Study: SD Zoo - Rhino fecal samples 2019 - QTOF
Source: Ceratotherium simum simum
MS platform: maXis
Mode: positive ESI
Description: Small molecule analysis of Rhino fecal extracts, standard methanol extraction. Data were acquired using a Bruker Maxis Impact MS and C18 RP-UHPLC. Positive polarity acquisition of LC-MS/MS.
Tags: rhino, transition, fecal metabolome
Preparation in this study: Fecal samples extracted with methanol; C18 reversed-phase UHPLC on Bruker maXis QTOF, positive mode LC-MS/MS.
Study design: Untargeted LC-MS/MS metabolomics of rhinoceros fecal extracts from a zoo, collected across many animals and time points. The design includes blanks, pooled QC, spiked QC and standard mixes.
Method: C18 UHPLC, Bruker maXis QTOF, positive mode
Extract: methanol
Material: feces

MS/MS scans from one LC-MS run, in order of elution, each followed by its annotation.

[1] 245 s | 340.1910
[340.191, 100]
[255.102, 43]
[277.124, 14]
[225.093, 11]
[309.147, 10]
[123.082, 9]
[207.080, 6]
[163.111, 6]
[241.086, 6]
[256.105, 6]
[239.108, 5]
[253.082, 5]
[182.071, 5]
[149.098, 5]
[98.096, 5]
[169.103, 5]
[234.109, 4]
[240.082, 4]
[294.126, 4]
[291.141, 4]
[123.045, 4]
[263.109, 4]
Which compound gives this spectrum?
Ion formula C21H26NO3+; adduct and structure open.
Fragment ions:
  340.191 = precursor
  309.147 = C20H21O3+ loss of CH5N
  277.124 = C19H17O2+ loss of C2H9NO
  263.109 = C18H15O2+ loss of C3H11NO
  255.102 = C16H15O3+ loss of C5H11N
  241.086 = C15H13O3+ loss of C6H13N
  239.108 = C16H15O2+
  225.093 = C15H13O2+
  207.080 = C15H11O+
  169.103 = C13H13+
  163.111 = C11H15O+
  98.096 = C6H12N+

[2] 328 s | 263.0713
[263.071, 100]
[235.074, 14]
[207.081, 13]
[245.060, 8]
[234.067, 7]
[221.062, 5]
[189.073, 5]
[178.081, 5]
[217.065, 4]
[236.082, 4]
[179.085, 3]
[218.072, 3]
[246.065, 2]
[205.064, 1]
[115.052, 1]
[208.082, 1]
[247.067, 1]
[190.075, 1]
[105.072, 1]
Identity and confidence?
Ion formula C17H11O3+; adduct and structure open.
Fragment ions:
  263.071 = precursor
  245.060 = C17H9O2+ loss of H2O
  235.074 = C16H11O2+ loss of CO
  217.065 = C16H9O+ loss of CH2O2
  207.081 = C15H11O+ loss of C2O2
  205.064 = C15H9O+ loss of C2H2O2
  179.085 = C14H11+ loss of C3O3

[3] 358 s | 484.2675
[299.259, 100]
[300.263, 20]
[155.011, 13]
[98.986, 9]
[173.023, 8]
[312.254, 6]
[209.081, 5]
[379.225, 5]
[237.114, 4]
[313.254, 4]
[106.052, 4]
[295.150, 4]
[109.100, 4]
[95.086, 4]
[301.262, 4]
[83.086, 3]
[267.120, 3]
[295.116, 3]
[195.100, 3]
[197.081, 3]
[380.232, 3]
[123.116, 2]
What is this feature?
Ion formula C21H43NO9P+; adduct and structure open.
Fragment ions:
  379.225 = C18H36O6P+
  312.254 = C18H34NO3+
  299.259 = C18H35O3+
  155.011 = C3H8O5P+

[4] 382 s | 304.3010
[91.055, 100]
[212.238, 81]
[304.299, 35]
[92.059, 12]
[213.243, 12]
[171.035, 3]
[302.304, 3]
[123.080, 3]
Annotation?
[M]+ of C21H38N: Benzododecinium, CCCCCCCCCCCC[N+](C)(C)Cc1ccccc1, or an isomer much like it.
Candidates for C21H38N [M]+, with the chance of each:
  Benzododecinium, CCCCCCCCCCCC[N+](C)(C)Cc1ccccc1, p=96%
  other, p=4%
Fragment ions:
  304.299 = precursor
  212.238 = C14H30N+ loss of C7H8
  91.055 = C7H7+

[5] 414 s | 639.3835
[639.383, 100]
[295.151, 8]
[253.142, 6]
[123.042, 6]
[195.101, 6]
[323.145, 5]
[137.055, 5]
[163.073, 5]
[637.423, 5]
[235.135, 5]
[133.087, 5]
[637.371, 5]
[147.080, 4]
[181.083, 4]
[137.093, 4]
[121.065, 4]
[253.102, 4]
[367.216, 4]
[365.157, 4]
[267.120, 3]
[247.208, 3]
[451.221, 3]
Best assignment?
No annotation.

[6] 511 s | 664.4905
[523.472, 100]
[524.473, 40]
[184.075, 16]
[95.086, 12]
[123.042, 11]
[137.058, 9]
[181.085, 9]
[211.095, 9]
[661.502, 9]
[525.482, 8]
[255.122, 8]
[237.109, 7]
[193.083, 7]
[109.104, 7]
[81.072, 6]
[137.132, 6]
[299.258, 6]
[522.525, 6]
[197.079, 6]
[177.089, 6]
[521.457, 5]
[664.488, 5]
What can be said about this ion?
Ion formula C35H71NO8P+; adduct and structure open.
Fragment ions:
  664.488 = precursor
  523.472 = C33H63O4+
  522.525 = C34H68NO2+
  521.457 = C33H61O4+
  299.258 = C18H35O3+
  211.095 = C11H15O4+
  137.132 = C10H17+
  95.086 = C7H11+

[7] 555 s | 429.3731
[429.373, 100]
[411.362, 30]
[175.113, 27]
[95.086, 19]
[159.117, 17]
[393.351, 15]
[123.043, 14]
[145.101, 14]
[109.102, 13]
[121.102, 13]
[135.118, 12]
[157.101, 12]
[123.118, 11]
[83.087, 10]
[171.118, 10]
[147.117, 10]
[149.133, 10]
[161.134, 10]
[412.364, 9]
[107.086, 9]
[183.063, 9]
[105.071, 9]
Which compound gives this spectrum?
C29H49O2+; most likely C29H48O2 as [M+H]+. No structure assigned.
Candidates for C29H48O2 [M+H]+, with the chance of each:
  CCC(CCC(C)C1CCC2C3C(=O)C=C4CC(O)CCC4(C)C3CCC12C)C(C)C, p=23%
  6alpha-hydroxystigmast-4-en-3-one, CCC(CCC(C)C1CCC2C3CC(O)C4=CC(=O)CCC4(C)C3CCC12C)C(C)C, p=10%
  CCC(CCC(C)C1CCC2C3C(C=O)=C4CC(O)CCC4(C)C3CCC12C)C(C)C, p=5%
  other, p=62%
Fragment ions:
  429.373 = precursor
  411.362 = C29H47O+ loss of H2O
  393.351 = C29H45+ loss of 2 H2O
  175.113 = C12H15O+
  171.118 = C13H15+
  159.117 = C12H15+
  157.101 = C12H13+
  149.133 = C11H17+
  147.117 = C11H15+
  145.101 = C11H13+
  135.118 = C10H15+
  123.118 = C9H15+
  121.102 = C9H13+
  109.102 = C8H13+
  107.086 = C8H11+
  105.071 = C8H9+
  95.086 = C7H11+
  83.087 = C6H11+

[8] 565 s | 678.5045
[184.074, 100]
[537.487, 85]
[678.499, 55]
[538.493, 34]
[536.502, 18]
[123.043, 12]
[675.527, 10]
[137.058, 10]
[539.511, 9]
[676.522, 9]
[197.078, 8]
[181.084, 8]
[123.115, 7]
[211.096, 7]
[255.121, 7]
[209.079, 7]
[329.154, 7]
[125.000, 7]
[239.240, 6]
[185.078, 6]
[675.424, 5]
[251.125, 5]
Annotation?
Ion formula C36H73NO8P+; adduct and structure open.
Fragment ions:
  678.499 = precursor
  537.487 = C34H65O4+
  536.502 = C34H66NO3+
  211.096 = C11H15O4+
  184.074 = C5H15NO4P+
  125.000 = C2H6O4P+

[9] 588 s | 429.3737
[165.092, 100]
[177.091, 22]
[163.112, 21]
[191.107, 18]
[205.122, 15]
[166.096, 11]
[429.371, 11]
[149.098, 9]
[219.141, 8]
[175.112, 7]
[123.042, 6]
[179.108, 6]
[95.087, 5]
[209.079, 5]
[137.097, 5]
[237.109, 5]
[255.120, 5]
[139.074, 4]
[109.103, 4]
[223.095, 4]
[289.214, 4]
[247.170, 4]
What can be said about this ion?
Ion formula C29H49O2+; adduct and structure open.
Candidates, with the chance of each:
  Cc1c(C)c2c(c(C)c1O)C=CC(C)(CCCC(C)CCCC(C)CCCC(C)C)O2 as [M+H]+, p=12%
  Tocopherylquinone, CC1=C(C)C(=O)C(CCC(C)(O)CCCC(C)CCCC(C)CCCC(C)C)=C(C)C1=O as [M+H-H2O]+, p=9%
  Cc1c(C)c2c(c(C)c1O)CCC(C)(CCCC(C)CCCC(C)CCCC(C)(C)O)O2 as [M+H-H2O]+, p=4%
  13-hydroxy-alpha-tocopherol, Cc1c(C)c2c(c(C)c1O)CCC(C)(CCCC(C)CCCC(C)CCCC(C)CO)O2 as [M+H-H2O]+, p=3%
  other, p=72%
Fragment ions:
  429.371 = precursor
  205.122 = C13H17O2+
  191.107 = C12H15O2+
  179.108 = C11H15O2+
  175.112 = C12H15O+
  165.092 = C10H13O2+
  163.112 = C11H15O+
  137.097 = C9H13O+
  95.087 = C7H11+
